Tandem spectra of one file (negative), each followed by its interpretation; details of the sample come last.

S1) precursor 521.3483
71.0503 5 C4H7O-
101.0244 5 C4H5O3-
183.1390 9 C11H19O2-
227.1285 12 C12H19O4-
377.2852 7 C27H37O-
393.3165 19 C28H41O-
411.3261 4 C28H43O2-
425.3061 21 C28H41O3- loss of C2H8O4
427.3210 9 C28H43O3- loss of C2H6O4
459.3478 100 C29H47O4- loss of CH2O3
460.3525 6
491.3389 6 C29H47O6- loss of CH2O
503.3379 6 C30H47O6- loss of H2O
521.3461 6 precursor
-> Ion formula C30H49O7-; adduct and structure open. Estimated probability 1.00. CE 27.5.

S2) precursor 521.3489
59.0138 35 C2H3O2-
61.9882 5
71.0502 5 C4H7O-
321.2070 6 C19H29O4-
421.3120 2 C29H41O2-
439.3221 7 C29H43O3- loss of CH6O4
441.3339 3
457.3323 9 C29H45O4- loss of CH2O2 + H2O
459.3429 3
473.3250 3
477.3245 3 C28H45O6- loss of C2H4O
485.3326 4
501.3232 7
521.3511 100 precursor
-> Ion formula C30H49O7-; adduct and structure open. Estimated probability 0.96. CE 27.5.

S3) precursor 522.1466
61.9883 100
133.0295 10 C8H5O2-
161.0244 36 C9H5O3-
459.1508 43
-> Precursor ion composition C20H28NO15-; no structure assigned. CE 27.5.

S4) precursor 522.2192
59.0138 30 C2H3O2-
61.9883 100
-> The ion is best explained as C22H36NO13-. CE 27.5.

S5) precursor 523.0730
59.0138 30 C2H3O2-
60.9930 15 CHO3-
71.0138 16 C3H3O2-
88.9881 100 C2HO4-
101.0245 17 C4H5O3-
145.0294 13 C9H5O2-
165.0552 13 C9H9O3-
201.1132 40
255.0298 13
271.0252 26
300.0272 49 C15H8O7-•
301.0351 33 C15H9O7-
361.1660 33
433.0773 74 C20H17O11- loss of C2H2O4
-> Best ion formula, uncertain: C22H19O15-. Estimated probability 0.61. CE 27.5.

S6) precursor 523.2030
59.0138 20 C2H3O2-
71.0138 21 C3H3O2-
75.0087 30 C2H3O3-
85.0294 11 C4H5O2-
87.0087 9 C3H3O3-
89.0245 9 C3H5O3-
99.0088 6 C4H3O3-
101.0244 9 C4H5O3-
113.0243 5 C5H5O3-
129.0195 8 C5H5O4-
177.0405 41 C6H9O6-
345.1553 10 C16H25O8-
487.1826 5 C22H31O12- loss of 2 H2O
523.2051 100 precursor
-> Ion formula C22H35O14-; adduct and structure open. Estimated probability 1.00. CE 27.5.

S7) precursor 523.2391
59.0138 25 C2H3O2-
71.0138 19 C3H3O2-
89.0244 18 C3H5O3-
101.0244 14 C4H5O3-
113.0245 6 C5H5O3-
119.0350 6 C4H7O4-
151.0611 12 C5H11O5-
161.0246 5 C9H5O3-
165.1284 11 C11H17O-
183.1389 42 C11H19O2-
197.1546 17 C12H21O2-
227.1288 11 C12H19O4-
313.1136 15 C11H21O10-
523.2398 100 precursor
-> Likely formula C23H40O13 ([M-H]-, ion C23H39O13-). Estimated probability 0.95. CE 27.5.

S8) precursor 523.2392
59.0138 23 C2H3O2-
71.0138 19 C3H3O2-
89.0244 16 C3H5O3-
101.0244 14 C4H5O3-
113.0246 5 C5H5O3-
119.0350 5 C4H7O4-
151.0612 11 C5H11O5-
161.0245 8 C9H5O3-
165.1284 10 C11H17O-
183.1389 44 C11H19O2-
197.1546 17 C12H21O2-
227.1288 11 C12H19O4-
313.1138 11 C11H21O10-
523.2396 100 precursor
-> Likely formula C23H40O13 ([M-H]-, ion C23H39O13-). Estimated probability 0.95. CE 27.5.

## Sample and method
Species named by the depositors: Rosa multiflora
Instrument: Q Exactive
Study: Reference metabolome of Rosa multiflora, several tissues, redundant spectra removed
